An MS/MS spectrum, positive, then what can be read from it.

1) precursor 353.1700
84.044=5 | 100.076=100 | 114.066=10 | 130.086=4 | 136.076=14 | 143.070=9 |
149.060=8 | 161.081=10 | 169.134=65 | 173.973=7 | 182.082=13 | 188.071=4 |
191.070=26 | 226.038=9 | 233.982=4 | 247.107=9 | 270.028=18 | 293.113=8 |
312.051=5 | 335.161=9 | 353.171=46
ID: Best ion formula, uncertain: C17H25N2O6+. (p = 0.59). RT = 57 s.
Peaks:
- m/z 84.044 C4H6NO+
- m/z 100.076 C5H10NO+
- m/z 130.086 C6H12NO2+
- m/z 136.076 C8H10NO+
- m/z 143.070 C7H11O3+
- m/z 149.060 C9H9O2+
- m/z 161.081 C7H13O4+
- m/z 169.134 C9H17N2O+
- m/z 182.082 C9H12NO3+
- m/z 188.071 C11H10NO2+
- m/z 191.070 C11H11O3+
- m/z 247.107 C13H15N2O3+
- m/z 293.113 C14H17N2O5+ (loss of C3H8O)
- m/z 335.161 C17H23N2O5+ (loss of H2O)
- m/z 353.171 C17H25N2O6+ (precursor)

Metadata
Organism: Homo sapiens
Mass spectrometer: Q Exactive
Preparation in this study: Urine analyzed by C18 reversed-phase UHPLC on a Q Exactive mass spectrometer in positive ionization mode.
This injection: material: urine; method: C18 RP-UHPLC positive mode, Q Exactive; clinical group: type 1 diabetes
Study: SEED Grants - - Urine
Tags: GNPS, Urine, SEED Grants, Metabolomics
Repository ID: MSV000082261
